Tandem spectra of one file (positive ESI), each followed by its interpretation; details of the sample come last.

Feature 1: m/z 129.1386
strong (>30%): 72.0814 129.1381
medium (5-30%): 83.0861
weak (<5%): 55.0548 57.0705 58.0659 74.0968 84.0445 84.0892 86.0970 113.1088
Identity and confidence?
Main product ions: 83.0861 C6H11+, 74.0968 C4H12N+, 72.0814 C4H10N+, 58.0659 C3H8N+, 57.0705 C4H9+, 55.0548 C4H7+. C7H17N2+; most likely C7H16N2 as [M+H]+. No structure assigned.

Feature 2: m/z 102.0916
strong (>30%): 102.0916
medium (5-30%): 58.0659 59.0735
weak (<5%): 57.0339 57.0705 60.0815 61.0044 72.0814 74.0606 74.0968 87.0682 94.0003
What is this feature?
Composition C5H12NO+; not identified further. Possibly formed in the source.

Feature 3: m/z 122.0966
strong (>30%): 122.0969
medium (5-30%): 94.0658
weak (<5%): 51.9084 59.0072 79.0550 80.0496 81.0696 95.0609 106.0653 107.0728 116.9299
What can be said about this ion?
Peaks explained: 106.0653 C7H8N+, 94.0658 C6H8N+, 80.0496 C5H6N+, 79.0550 C6H7+. Composition C8H12N+; not identified further.

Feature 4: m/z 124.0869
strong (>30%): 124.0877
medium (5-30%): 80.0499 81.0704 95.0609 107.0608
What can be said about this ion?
Fragments: 95.0609 C5H7N2+, 80.0499 C5H6N+. C6H10N3+; most likely C6H9N3 as [M+H]+. No structure assigned.

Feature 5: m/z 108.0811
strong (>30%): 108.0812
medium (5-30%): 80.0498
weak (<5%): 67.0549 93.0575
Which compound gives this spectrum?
Peaks explained: 80.0498 C5H6N+, 67.0549 C5H7+. Composition C7H10N+; not identified further.

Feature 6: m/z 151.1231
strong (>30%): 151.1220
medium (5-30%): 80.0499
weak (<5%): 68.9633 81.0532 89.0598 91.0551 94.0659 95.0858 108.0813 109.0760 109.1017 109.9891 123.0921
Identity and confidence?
Fragment formulas: 123.0921 C7H11N2+, 109.1017 C8H13+, 109.0760 C6H9N2+, 94.0659 C6H8N+, 91.0551 C7H7+, 80.0499 C5H6N+. Composition C9H15N2+; not identified further.

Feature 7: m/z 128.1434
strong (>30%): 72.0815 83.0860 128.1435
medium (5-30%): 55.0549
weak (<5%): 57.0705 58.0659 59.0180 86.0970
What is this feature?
C8H18N+; most likely C8H17N as [M+H]+. No structure assigned.

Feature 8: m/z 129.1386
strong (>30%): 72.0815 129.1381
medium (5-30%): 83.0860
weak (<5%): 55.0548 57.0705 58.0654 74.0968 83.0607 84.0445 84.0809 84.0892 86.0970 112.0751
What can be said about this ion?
Peaks explained: 83.0860 C6H11+, 72.0815 C4H10N+, 57.0705 C4H9+, 55.0548 C4H7+. C7H17N2+; most likely C7H16N2 as [M+H]+. No structure assigned.

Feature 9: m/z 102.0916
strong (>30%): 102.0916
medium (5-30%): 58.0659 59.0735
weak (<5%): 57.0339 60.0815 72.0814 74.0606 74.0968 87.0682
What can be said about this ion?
Peaks explained: 58.0659 C3H8N+, 57.0339 C3H5O+. Composition C5H12NO+; not identified further. Possibly formed in the source.

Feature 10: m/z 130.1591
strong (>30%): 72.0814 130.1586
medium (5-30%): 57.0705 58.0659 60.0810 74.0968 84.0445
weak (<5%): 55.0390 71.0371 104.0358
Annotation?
Main product ions: 72.0814 C4H10N+, 57.0705 C4H9+. Composition C8H20N+; not identified further. Likely class: Organonitrogen compounds.

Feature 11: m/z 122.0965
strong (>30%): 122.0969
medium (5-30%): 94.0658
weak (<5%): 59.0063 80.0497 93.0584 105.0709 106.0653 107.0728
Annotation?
Peaks explained: 106.0653 C7H8N+, 105.0709 C8H9+, 94.0658 C6H8N+, 80.0497 C5H6N+. Composition C8H12N+; not identified further.

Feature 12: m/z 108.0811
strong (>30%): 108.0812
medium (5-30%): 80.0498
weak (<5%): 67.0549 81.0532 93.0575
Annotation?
Composition C7H10N+; not identified further.

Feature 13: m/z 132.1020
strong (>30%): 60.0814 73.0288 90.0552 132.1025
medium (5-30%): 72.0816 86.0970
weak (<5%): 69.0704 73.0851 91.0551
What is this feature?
Main product ions: 90.0552 C3H8NO2+, 73.0288 C3H5O2+. C6H14NO2+; most likely C6H13NO2 as [M+H]+. No structure assigned.

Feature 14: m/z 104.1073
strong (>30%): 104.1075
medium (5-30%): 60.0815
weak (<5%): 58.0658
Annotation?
C5H14NO, seen as [M]+; assigned to Choline, C[N+](C)(C)CCO. Likely class: Organonitrogen compounds.
Possible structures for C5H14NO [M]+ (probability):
- 0.93 Choline, C[N+](C)(C)CCO
- 0.07 other

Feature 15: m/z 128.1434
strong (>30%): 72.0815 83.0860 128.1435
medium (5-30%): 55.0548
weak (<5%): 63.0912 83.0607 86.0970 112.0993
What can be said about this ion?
Fragment formulas: 86.0970 C5H12N+, 83.0860 C6H11+, 72.0815 C4H10N+, 55.0548 C4H7+. C8H18N+; most likely C8H17N as [M+H]+. No structure assigned.

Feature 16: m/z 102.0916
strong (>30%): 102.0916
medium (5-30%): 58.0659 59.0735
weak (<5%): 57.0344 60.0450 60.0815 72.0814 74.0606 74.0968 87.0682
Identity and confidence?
Fragments: 74.0968 C4H12N+, 58.0659 C3H8N+, 57.0344 C3H5O+. Composition C5H12NO+; not identified further. Possibly formed in the source.

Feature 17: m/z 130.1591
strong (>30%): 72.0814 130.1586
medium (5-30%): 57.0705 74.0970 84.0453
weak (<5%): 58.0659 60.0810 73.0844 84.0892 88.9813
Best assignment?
Assigned ions: 74.0970 C4H12N+, 72.0814 C4H10N+, 58.0659 C3H8N+, 57.0705 C4H9+. Composition C8H20N+; not identified further.

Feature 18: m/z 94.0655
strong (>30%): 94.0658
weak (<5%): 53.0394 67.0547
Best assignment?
Assigned ions: 67.0547 C5H7+, 53.0394 C4H5+. Composition C6H8N+; not identified further.

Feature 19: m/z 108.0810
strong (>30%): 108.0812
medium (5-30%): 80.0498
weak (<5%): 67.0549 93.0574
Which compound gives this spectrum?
Fragment formulas: 80.0498 C5H6N+, 67.0549 C5H7+. Composition C7H10N+; not identified further.

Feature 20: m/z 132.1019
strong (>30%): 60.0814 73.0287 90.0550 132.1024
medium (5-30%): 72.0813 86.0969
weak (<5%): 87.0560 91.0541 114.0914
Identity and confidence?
Fragment formulas: 90.0550 C3H8NO2+, 86.0969 C5H12N+, 73.0287 C3H5O2+, 60.0814 C3H10N+. C6H14NO2+; most likely C6H13NO2 as [M+H]+. No structure assigned.

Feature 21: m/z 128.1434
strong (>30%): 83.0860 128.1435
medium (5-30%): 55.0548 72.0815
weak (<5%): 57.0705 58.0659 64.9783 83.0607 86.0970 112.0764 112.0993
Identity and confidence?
Assigned ions: 83.0860 C6H11+, 72.0815 C4H10N+, 58.0659 C3H8N+, 55.0548 C4H7+. C8H18N+; most likely C8H17N as [M+H]+. No structure assigned.

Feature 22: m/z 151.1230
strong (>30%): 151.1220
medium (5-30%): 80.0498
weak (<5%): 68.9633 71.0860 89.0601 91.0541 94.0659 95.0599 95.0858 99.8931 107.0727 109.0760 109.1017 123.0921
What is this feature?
Peaks explained: 109.0760 C6H9N2+, 80.0498 C5H6N+. Composition C9H15N2+; not identified further.

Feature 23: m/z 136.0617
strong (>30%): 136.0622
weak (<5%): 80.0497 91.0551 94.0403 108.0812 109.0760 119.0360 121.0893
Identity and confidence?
Main product ions: 119.0360 C5H3N4+, 94.0403 C4H4N3+. Composition C5H6N5+; not identified further.

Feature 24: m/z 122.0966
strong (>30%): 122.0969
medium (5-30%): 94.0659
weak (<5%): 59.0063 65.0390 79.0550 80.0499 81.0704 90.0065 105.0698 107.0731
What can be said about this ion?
Main product ions: 105.0698 C8H9+, 94.0659 C6H8N+, 80.0499 C5H6N+. C8H12N+; most likely C8H11N as [M+H]+. No structure assigned.

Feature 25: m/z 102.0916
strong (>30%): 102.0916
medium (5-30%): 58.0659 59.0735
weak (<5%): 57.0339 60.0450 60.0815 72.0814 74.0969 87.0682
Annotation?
Main product ions: 74.0969 C4H12N+, 58.0659 C3H8N+. Composition C5H12NO+; not identified further. Possibly formed in the source.

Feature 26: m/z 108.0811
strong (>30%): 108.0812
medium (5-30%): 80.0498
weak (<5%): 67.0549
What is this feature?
Assigned ions: 80.0498 C5H6N+, 67.0549 C5H7+. Composition C7H10N+; not identified further.

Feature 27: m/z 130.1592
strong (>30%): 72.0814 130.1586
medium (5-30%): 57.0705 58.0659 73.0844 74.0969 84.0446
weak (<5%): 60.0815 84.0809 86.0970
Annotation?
Assigned ions: 74.0969 C4H12N+, 72.0814 C4H10N+. Composition C8H20N+; not identified further.

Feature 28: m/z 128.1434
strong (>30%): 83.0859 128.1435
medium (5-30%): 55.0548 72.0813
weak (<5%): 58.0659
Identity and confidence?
Assigned ions: 83.0859 C6H11+, 72.0813 C4H10N+, 55.0548 C4H7+. C8H18N+; most likely C8H17N as [M+H]+. No structure assigned.

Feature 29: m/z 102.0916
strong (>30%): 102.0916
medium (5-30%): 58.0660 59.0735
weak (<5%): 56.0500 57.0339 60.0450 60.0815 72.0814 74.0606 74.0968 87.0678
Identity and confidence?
Fragment formulas: 74.0968 C4H12N+, 72.0814 C4H10N+, 58.0660 C3H8N+, 57.0339 C3H5O+. Composition C5H12NO+; not identified further. Possibly formed in the source.

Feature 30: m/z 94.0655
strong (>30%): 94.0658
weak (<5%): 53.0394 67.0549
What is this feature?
Main product ions: 67.0549 C5H7+, 53.0394 C4H5+. Composition C6H8N+; not identified further.

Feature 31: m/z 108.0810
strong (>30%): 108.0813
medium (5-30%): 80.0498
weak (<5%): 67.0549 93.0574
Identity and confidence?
Fragment formulas: 80.0498 C5H6N+, 67.0549 C5H7+. Composition C7H10N+; not identified further.

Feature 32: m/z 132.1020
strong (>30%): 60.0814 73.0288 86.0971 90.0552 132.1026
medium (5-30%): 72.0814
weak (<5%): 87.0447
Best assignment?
Fragment formulas: 90.0552 C3H8NO2+, 86.0971 C5H12N+, 73.0288 C3H5O2+, 60.0814 C3H10N+. C6H14NO2+; most likely C6H13NO2 as [M+H]+. No structure assigned.

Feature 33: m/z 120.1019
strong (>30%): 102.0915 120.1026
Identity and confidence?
Composition C5H14NO2+; not identified further. Likely class: Organonitrogen compounds.
Possible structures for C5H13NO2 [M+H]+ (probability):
- 0.47 1-hydroxy-2-(trimethylazaniumyl)ethanolate, C[N+](C)(C)CC([O-])O
- 0.53 other

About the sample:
Species named by the depositors: Rattus norvegicus
Instrument: Thermo Q Exactive HF-X Orbitrap
Method: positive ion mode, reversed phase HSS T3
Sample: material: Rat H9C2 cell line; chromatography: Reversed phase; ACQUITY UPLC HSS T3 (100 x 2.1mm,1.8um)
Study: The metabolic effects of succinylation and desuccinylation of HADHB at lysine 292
